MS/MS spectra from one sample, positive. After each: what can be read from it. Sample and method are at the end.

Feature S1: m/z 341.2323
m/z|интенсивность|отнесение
55.0180|7.7|
55.0546|26.9|C4H7+
57.0339|22.2|C3H5O+
57.0702|100.0|C4H9+
67.0544|37.4|C5H7+
69.0700|32.1|C5H9+
71.0856|60.3|C5H11+
79.0543|14.1|C6H7+
81.0334|5.4|C5H5O+
81.0699|56.2|C6H9+
83.0491|5.3|C5H7O+
83.0855|27.3|C6H11+
85.0646|5.8|C5H9O+
85.1012|32.0|C6H13+
89.0596|7.3|
91.0542|10.3|C7H7+
93.0699|16.1|C7H9+
95.0855|60.6|C7H11+
97.0646|6.2|C6H9O+
97.1012|22.9|C7H13+
105.0698|8.5|C8H9+
107.0856|10.6|C8H11+
109.0648|6.0|C7H9O+
109.1012|28.3|C8H13+
111.1169|6.4|C8H15+
119.0858|8.5|C9H11+
121.1011|9.2|C9H13+
123.1167|8.6|C9H15+
125.0962|14.5|C8H13O+
131.0856|5.5|C10H11+
133.1015|8.4|C10H13+
135.1164|5.2|C10H15+
139.1118|4.9|C9H15O+
267.2675|6.1|
285.2790|5.3|
291.1955|18.4|
Call: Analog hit: FA 20:3;O2 | [M+H]+ | delta +1.9793 | +O -CH2. Ion C19H33O5+, neutral C19H32O5. The link is tentative. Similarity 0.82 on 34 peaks. Observed at 0.2 min.

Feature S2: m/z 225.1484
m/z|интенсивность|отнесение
55.0546|30.3|C4H7+
57.0338|5.9|C3H5O+
57.0702|5.5|
67.0544|29.2|C5H7+
69.0336|7.9|C4H5O+
69.0700|13.8|C5H9+
71.0492|5.0|C4H7O+
79.0543|25.2|C6H7+
81.0335|100.0|C5H5O+
81.0699|34.9|C6H9+
83.0491|28.7|C5H7O+
83.0855|40.0|C6H11+
91.0542|27.7|C7H7+
93.0699|15.7|C7H9+
95.0491|36.5|C6H7O+
95.0855|24.1|C7H11+
97.0648|5.7|C6H9O+
97.1012|8.6|C7H13+
105.0699|22.7|C8H9+
107.0492|6.7|C7H7O+
107.0855|8.4|C8H11+
109.0648|5.0|C7H9O+
109.1012|10.0|C8H13+
111.0805|10.0|C7H11O+
119.0855|18.6|C9H11+
121.1012|8.0|C9H13+
129.0699|10.3|
131.0855|11.0|C10H11+
133.1011|13.6|C10H13+
147.1168|14.6|C11H15+
149.0961|6.7|C10H13O+
157.1011|13.9|
175.1118|21.1|
175.1479|6.7|
193.1224|62.7|
225.1487|6.0|C13H21O3+ precursor
Call: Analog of FA 18:4;O; mass difference -68.0626, -C5H8. Likely C13H20O3, observed as [M+H]+. The scaffold is a hypothesis. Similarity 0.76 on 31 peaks. Observed at 0.2 min.

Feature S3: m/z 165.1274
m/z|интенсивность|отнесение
55.0546|10.7|C4H7+
65.0386|4.9|C5H5+
67.0544|83.9|C5H7+
69.0336|6.8|C4H5O+
69.0700|8.0|C5H9+
72.9372|10.4|
79.0543|25.5|C6H7+
81.0334|5.4|C5H5O+
81.0700|100.0|C6H9+
83.0491|4.5|C5H7O+
90.9478|15.4|
91.0543|39.9|C7H7+
93.0699|21.9|C7H9+
95.0492|31.0|C6H7O+
95.0856|54.9|C7H11+
97.0648|5.4|C6H9O+
105.0700|37.4|C8H9+
107.0856|11.9|C8H11+
109.0649|11.1|C7H9O+
109.1013|30.2|C8H13+
118.9426|6.9|
119.0492|23.0|
119.0857|38.5|C9H11+
120.0808|11.3|
121.1012|24.4|C9H13+
123.0441|52.1|
123.0803|8.0|C8H11O+
123.1170|8.0|C9H15+
137.0596|6.9|
137.0709|4.9|
137.0960|7.1|C9H13O+
141.9789|8.3|
147.0442|22.5|
147.0803|5.3|
147.1169|48.4|C11H15+
165.1272|69.9|C11H17O+ precursor
Call: The ion is best explained as C11H17O+. Observed at 1.0 min.

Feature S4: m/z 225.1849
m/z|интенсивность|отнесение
55.0546|54.4|C4H7+
57.0701|11.8|C4H9+
67.0544|61.9|C5H7+
69.0700|52.6|C5H9+
71.0492|11.7|C4H7O+
79.0543|29.2|C6H7+
81.0336|42.2|C5H5O+
81.0699|77.0|C6H9+
83.0491|23.4|C5H7O+
83.0855|45.2|C6H11+
84.0443|11.1|
86.0963|9.9|
91.0542|36.3|C7H7+
93.0700|37.6|C7H9+
95.0491|22.3|C6H7O+
95.0856|100.0|C7H11+
97.0648|13.5|C6H9O+
97.1013|18.6|C7H13+
105.0698|32.7|C8H9+
107.0855|17.5|C8H11+
109.1013|62.0|C8H13+
111.0804|14.7|C7H11O+
119.0856|40.4|C9H11+
121.1013|14.9|C9H13+
123.0806|10.7|C8H11O+
133.1013|31.8|
137.0963|10.5|C9H13O+
147.1169|23.1|C11H15+
151.1477|12.1|C11H19+
175.1481|78.9|C13H19+
193.1225|31.5|
193.1589|57.6|C13H21O+
196.9324|13.2|
206.9535|15.8|
207.1383|10.0|
210.9478|10.6|
Call: Ion formula C14H25O2+; adduct and structure open. Class: Fatty Acyls. Observed at 1.0 min.

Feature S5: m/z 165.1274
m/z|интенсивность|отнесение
55.0546|8.4|C4H7+
56.9426|9.9|
67.0544|80.2|C5H7+
69.0338|6.1|C4H5O+
69.0699|6.6|C5H9+
72.9371|15.6|
79.0543|24.7|C6H7+
81.0699|100.0|C6H9+
83.0491|6.8|C5H7O+
90.9477|31.2|
91.0543|36.0|C7H7+
93.0700|23.1|C7H9+
95.0492|27.7|C6H7O+
95.0855|60.5|C7H11+
105.0700|31.9|C8H9+
107.0856|8.3|C8H11+
109.0647|8.8|C7H9O+
109.1012|30.2|C8H13+
116.9634|9.3|
118.9427|17.3|
118.9629|8.3|
119.0492|18.3|
119.0855|31.7|C9H11+
120.0806|7.1|
121.1013|26.4|C9H13+
123.0441|41.1|
123.0803|5.9|C8H11O+
123.1170|6.4|C9H15+
136.9532|9.5|
137.0596|8.3|
137.0962|7.5|C9H13O+
141.9786|13.1|
146.9738|6.1|
147.0443|16.1|
147.1168|50.6|C11H15+
165.1272|62.4|C11H17O+ precursor
Call: Ion formula C11H17O+; adduct and structure open. Observed at 1.4 min.

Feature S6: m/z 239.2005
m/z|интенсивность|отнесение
55.0546|44.5|C4H7+
57.0702|82.5|C4H9+
67.0543|66.6|C5H7+
69.0700|50.0|C5H9+
71.0856|44.9|C5H11+
72.9370|10.8|
79.0543|20.2|C6H7+
81.0699|75.7|C6H9+
83.0855|40.8|C6H11+
85.0647|9.1|C5H9O+
85.1013|20.4|C6H13+
89.0597|36.8|
90.9475|8.4|
91.0541|20.8|C7H7+
93.0698|25.9|C7H9+
95.0491|8.0|C6H7O+
95.0855|100.0|C7H11+
97.0649|8.8|C6H9O+
97.1012|24.3|C7H13+
105.0699|15.2|C8H9+
107.0856|22.8|C8H11+
109.1012|54.4|C8H13+
116.9639|10.7|
119.0856|18.4|C9H11+
121.1012|12.0|C9H13+
123.1167|21.4|C9H15+
133.0859|16.5|
133.1012|24.5|
146.9737|8.3|
147.1166|13.5|
161.1323|7.7|C12H17+
164.9845|53.9|
177.0117|10.7|
189.1639|51.4|C14H21+
207.1745|40.6|C14H23O+
239.2001|13.4|C15H27O2+ precursor
Call: Ion formula C15H27O2+; adduct and structure open. Observed at 2.1 min.

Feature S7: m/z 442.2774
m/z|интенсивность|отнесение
60.0558|2.1|
70.0652|100.0|C4H8N+
72.0808|3.3|
84.0444|4.8|C4H6NO+
84.0808|11.0|C5H10N+
86.0964|22.3|C5H12N+
110.0714|4.1|C5H8N3+
112.0870|4.7|C5H10N3+
115.0866|7.8|C5H11N2O+
116.0705|5.2|C5H10NO2+
129.1022|5.1|C6H13N2O+
140.0818|10.7|C6H10N3O+
143.1179|10.7|C7H15N2O+
158.0924|7.2|C6H12N3O2+
175.1190|9.5|C6H15N4O2+
212.1398|2.4|
255.1452|13.9|C11H19N4O3+
272.1717|3.8|
442.2773|80.6|C19H36N7O5+ precursor
Call: Likely formula C19H35N7O5 ([M+H]+, ion C19H36N7O5+). Class: Polypeptides. Observed at 2.2 min.

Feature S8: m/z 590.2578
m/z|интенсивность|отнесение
56.0498|3.6|
60.0447|15.8|C2H6NO+
70.0652|34.4|C4H8N+
72.0809|8.4|C4H10N+
83.0604|7.9|C4H7N2+
84.0444|7.4|C4H6NO+
84.0808|11.8|C5H10N+
86.0965|13.5|C5H12N+
93.0448|5.5|C5H5N2+
102.0549|2.6|
110.0713|100.0|C5H8N3+
116.0706|2.5|
120.0808|3.6|
129.1023|6.9|C6H13N2O+
139.0503|4.5|C6H7N2O2+
156.0766|3.0|
157.1334|2.0|
181.0609|6.0|C8H9N2O3+
199.0716|4.9|C8H11N2O4+
285.1342|2.4|
303.1453|9.3|C15H19N4O3+
397.1835|2.2|
425.1776|7.1|C17H25N6O7+
590.2557|13.3|C26H36N7O9+ precursor
Call: Likely formula C26H35N7O9 ([M+H]+, ion C26H36N7O9+). Class: Polypeptides. Observed at 2.4 min.
Possible structures for C26H35N7O9 [M+H]+ (probability): 4% CC(NC(=O)C(NC(=O)C(N)CC(=O)O)C(C)O)C(=O)NC(Cc1cnc[nH]1)C(=O)NC(Cc1ccccc1)C(=O)O (in silico); 3% CC(NC(=O)C(CCC(=O)O)NC(=O)C(N)CO)C(=O)NC(Cc1cnc[nH]1)C(=O)NC(Cc1ccccc1)C(=O)O (in silico); 3% CC(NC(=O)C(CO)NC(=O)C(N)CCC(=O)O)C(=O)NC(Cc1cnc[nH]1)C(=O)NC(Cc1ccccc1)C(=O)O (in silico); 90% not listed

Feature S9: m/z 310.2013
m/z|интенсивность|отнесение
57.0338|2.2|
60.0811|5.2|C3H10N+
79.0543|5.2|C6H7+
81.0700|2.2|
85.0284|100.0|C4H5O2+
93.0699|5.9|C7H9+
107.0492|2.6|
121.0285|5.9|C7H5O2+
121.1012|6.5|C9H13+
144.1019|2.1|
149.0961|2.4|
167.0340|2.8|
197.0443|2.2|
250.1778|2.1|
251.1276|5.1|C14H19O4+
274.0922|5.8|
310.2013|44.4|C17H28NO4+ precursor
Call: Lipid: CAR 10:3 (C17H27NO4, [M+H]+). The chain is known only by its carbons and double bonds. Observed at 2.6 min.

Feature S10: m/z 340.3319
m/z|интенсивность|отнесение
55.0546|4.7|C4H7+
57.0701|1.7|C4H9+
58.0654|9.2|C3H8N+
67.0543|2.2|C5H7+
69.0700|5.2|C5H9+
70.0652|2.3|C4H8N+
72.0808|35.8|C4H10N+
75.0918|0.7|
79.0542|1.2|
81.0699|4.0|C6H9+
83.0855|3.5|C6H11+
84.0808|16.0|C5H10N+
93.0701|1.5|C7H9+
95.0855|7.1|C7H11+
97.1011|1.9|C7H13+
98.0600|1.0|
107.0855|1.2|
109.1011|2.2|C8H13+
112.1120|20.9|C7H14N+
121.1012|2.6|C9H13+
129.1382|1.9|C7H17N2+
135.1172|1.2|
177.1639|1.0|
224.2008|1.2|
252.2322|28.0|C16H30NO+
266.2479|14.9|C17H32NO+
269.2587|3.1|C16H33N2O+
283.2742|1.3|
323.3057|22.7|C20H39N2O+
340.3319|100.0|C20H42N3O+ precursor
Call: Likely formula C20H41N3O ([M+H]+, ion C20H42N3O+). Class: Carboximidic acids and derivatives. Observed at 2.8 min.

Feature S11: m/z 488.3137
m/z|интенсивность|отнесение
55.0545|9.3|C4H7+
56.0498|6.0|C3H6N+
58.0654|3.0|C3H8N+
67.0544|33.9|C5H7+
69.0700|10.3|C5H9+
70.0652|9.3|C4H8N+
79.0542|15.3|C6H7+
80.0492|2.7|C5H6N+
81.0699|28.8|C6H9+
82.0650|2.8|C5H8N+
83.0856|2.6|C6H11+
84.0808|10.3|C5H10N+
86.0963|2.2|
91.0540|13.4|C7H7+
93.0700|24.8|C7H9+
95.0855|18.7|C7H11+
96.0808|3.5|C6H10N+
98.0966|2.9|C6H12N+
98.9842|14.5|H4O4P+
105.0699|7.4|C8H9+
107.0855|7.3|C8H11+
109.1013|3.3|C8H13+
119.0855|7.6|C9H11+
121.1016|7.2|C9H13+
131.0854|2.4|C10H11+
133.1015|7.5|C10H13+
147.1169|2.9|C11H15+
155.0107|8.2|C3H8O5P+
198.0528|3.6|C5H13NO5P+
273.2585|9.9|C20H33+
316.2996|34.9|C22H38N+
334.3104|57.3|C22H40NO+
414.2766|11.3|C22H41NO4P+
445.2660|10.6|
470.3037|47.1|C25H45NO5P+
488.3141|100.0|C25H47NO6P+ precursor
Call: Likely formula C25H46NO6P ([M+H]+, ion C25H47NO6P+). Observed at 3.0 min.
Possible structures for C25H46NO6P [M+H]+ (probability): 14% CCCCCC=CCC=CCC=CCC=CCCCCNCCOP(=O)(O)OCC(O)CO (in silico); 6% CCCCCC=CCC=CCCCCCCCCC#COCC(O)COP(=O)(O)OCCN; 80% not listed

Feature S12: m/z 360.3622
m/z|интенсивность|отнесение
58.0654|32.3|C3H8N+
91.0542|85.9|C7H7+
119.0856|13.7|C9H11+
268.2999|23.0|C18H38N+
360.3625|100.0|C25H46N+ precursor
Call: Likely formula C25H46N ([M]+, ion C25H46N+). Class: Benzene and substituted derivatives. Observed at 3.1 min.
Possible structures for C25H46N [M]+ (probability): 49% (4-ethylphenyl)methyl-dimethyl-tetradecylazanium, CCCCCCCCCCCCCC[N+](C)(C)Cc1ccc(CC)cc1; 13% Cetalkonium, CCCCCCCCCCCCCCCC[N+](C)(C)Cc1ccccc1; 38% not listed

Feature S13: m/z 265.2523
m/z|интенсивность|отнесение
55.0546|36.5|C4H7+
57.0337|1.9|C3H5O+
57.0702|15.8|C4H9+
67.0544|37.5|C5H7+
69.0700|48.7|C5H9+
71.0491|3.4|C4H7O+
71.0857|8.1|C5H11+
72.0808|1.7|
79.0543|14.7|C6H7+
81.0699|42.4|C6H9+
82.0652|1.9|
83.0489|1.7|C5H7O+
83.0856|33.2|C6H11+
85.0647|1.9|C5H9O+
85.1011|4.0|C6H13+
91.0541|3.3|C7H7+
93.0700|23.8|C7H9+
95.0856|43.0|C7H11+
97.0650|6.5|C6H9O+
97.1013|26.3|C7H13+
105.0698|2.0|
107.0856|15.1|C8H11+
109.1013|20.6|C8H13+
111.0808|6.2|C7H11O+
111.1170|9.2|C8H15+
121.1011|24.6|C9H13+
123.1169|9.0|C9H15+
135.1169|22.0|C10H15+
137.1322|3.4|C10H17+
149.1327|12.8|C11H17+
151.1477|4.2|C11H19+
163.1474|6.4|C12H19+
165.1634|3.6|C12H21+
177.1639|3.1|C13H21+
247.2423|36.0|C18H31+
265.2517|100.0|C18H33O+ precursor
Call: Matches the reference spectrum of FA 18:1: C18H34O2, ion [M+H-H2O]+. Double-bond position and branching are not determined. Compound class: fatty acid. Observed at 3.4 min.

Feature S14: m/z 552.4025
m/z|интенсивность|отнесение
57.0702|4.8|C4H9+
60.0811|18.2|C3H10N+
62.0603|2.6|
69.0700|2.0|
71.0730|7.7|
71.0856|2.7|
86.0965|52.8|C5H12N+
88.0394|2.6|
95.0855|2.5|
98.9842|6.9|H4O4P+
104.1070|100.0|C5H14NO+
124.9999|28.3|C2H6O4P+
184.0735|90.5|C5H15NO4P+
367.3204|2.9|
411.3834|6.3|C26H51O3+
534.3914|5.7|C28H57NO6P+
552.4013|26.5|C28H59NO7P+ precursor
Call: Ion formula C28H59NO7P+; adduct and structure open. Class: Glycerophospholipids. Observed at 3.4 min.

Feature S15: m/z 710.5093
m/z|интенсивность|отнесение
53.0388|5.0|C4H5+
55.0546|19.1|C4H7+
57.0338|11.3|C3H5O+
57.0700|3.0|
67.0544|42.1|C5H7+
69.0700|22.4|C5H9+
79.0544|34.2|C6H7+
81.0700|37.1|C6H9+
83.0856|11.2|C6H11+
86.0965|18.1|C5H12N+
91.0543|43.4|C7H7+
93.0699|38.9|C7H9+
95.0495|4.9|C6H7O+
95.0855|28.2|C7H11+
97.0645|5.8|C6H9O+
105.0699|22.9|C8H9+
107.0854|13.1|C8H11+
109.1013|5.8|C8H13+
117.0701|10.8|C9H9+
119.0855|20.7|C9H11+
121.1010|10.8|C9H13+
125.0000|12.4|C2H6O4P+
129.0547|4.4|C6H9O3+
129.0700|5.3|C10H9+
131.0858|14.1|C10H11+
133.1014|14.1|C10H13+
171.1170|3.6|
184.0734|55.6|C5H15NO4P+
203.1798|4.1|C15H23+
252.2693|18.4|C17H34N+
265.2530|4.5|C18H33O+
350.2450|40.2|C17H37NO4P+
361.2739|100.0|C23H37O3+
569.4949|3.5|
602.1752|3.2|
602.3620|3.3|
Call: [M+H]+ of PC O-32:5, C40H72NO7P (rule-based lipid annotation). Sum composition; the individual chains are not resolved. Observed at 3.9 min.

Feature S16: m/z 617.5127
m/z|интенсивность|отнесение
55.0546|42.5|C4H7+
57.0339|10.5|C3H5O+
57.0703|37.7|C4H9+
67.0544|90.7|C5H7+
69.0699|47.3|C5H9+
71.0856|12.8|C5H11+
79.0542|46.9|C6H7+
81.0700|100.0|C6H9+
83.0856|32.8|C6H11+
85.0652|4.8|C5H9O+
91.0543|34.2|C7H7+
93.0700|65.8|C7H9+
95.0856|83.5|C7H11+
97.1012|22.1|C7H13+
105.0702|34.7|C8H9+
107.0855|39.8|C8H11+
109.1012|36.4|C8H13+
117.0697|5.6|C9H9+
117.1029|5.8|
119.0856|25.2|C9H11+
121.1013|32.9|C9H13+
123.1170|11.1|C9H15+
131.0856|19.6|C10H11+
133.1014|24.5|C10H13+
135.1171|32.3|C10H15+
145.1011|11.2|C11H13+
149.1324|6.4|C11H17+
157.0998|5.6|
161.1333|8.1|C12H17+
163.1479|7.8|C12H19+
261.2196|17.8|
332.1729|5.3|
339.2897|9.5|
617.5137|97.6|C39H69O5+ precursor
Call: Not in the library, but it fragments like DG 36:2 offset by -4.0313 = -H4. Ion C39H69O5+, neutral C39H68O5. Probably four fewer hydrogens (two more double bonds or rings); the site is not known. The scaffold is a hypothesis. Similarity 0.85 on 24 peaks. Observed at 4.2 min.

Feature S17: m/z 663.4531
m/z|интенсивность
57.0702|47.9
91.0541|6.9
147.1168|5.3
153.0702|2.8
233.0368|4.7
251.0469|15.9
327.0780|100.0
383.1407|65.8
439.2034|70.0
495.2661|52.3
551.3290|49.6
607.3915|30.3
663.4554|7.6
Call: Unassigned. Observed at 4.7 min.

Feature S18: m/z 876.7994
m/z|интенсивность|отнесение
67.0544|41.9|C5H7+
69.0700|31.7|C5H9+
71.0857|16.2|C5H11+
79.0544|15.4|C6H7+
81.0700|44.4|C6H9+
83.0856|25.4|C6H11+
85.1013|10.9|C6H13+
86.0964|23.8|C5H12N+
91.0544|5.1|C7H7+
93.0700|19.6|C7H9+
95.0856|46.7|C7H11+
97.1012|11.4|C7H13+
105.0698|2.5|
107.0853|9.2|C8H11+
109.1013|18.1|C8H13+
111.1170|2.4|
121.1012|13.0|C9H13+
123.1170|5.5|C9H15+
124.9999|14.0|
135.1168|10.3|C10H15+
137.1332|2.4|
184.0734|66.7|C9H12O4+•
265.2530|6.4|C18H33O+
293.2112|5.8|C18H29O3+
549.4871|2.0|
575.5029|11.9|C37H67O4+
577.5187|100.0|C37H69O4+
579.5330|10.6|C37H71O4+
603.5355|65.0|C39H71O4+
Call: Formula only (level 4): ion C55H106NO6+; adduct uncertain. Observed at 5.5 min.

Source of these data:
Organism: Mus musculus
Acquired on: Q Exactive
This injection: treatment: uninfected control; method: reverse phase C8, positive ESI, Q Exactive Plus, ddMS2; setting: 2.5 cm from anus; material: large intestine tissue; time: 89 days post infection; health: healthy
Title: Mice GIMap Large-Intestine Positive
Accession: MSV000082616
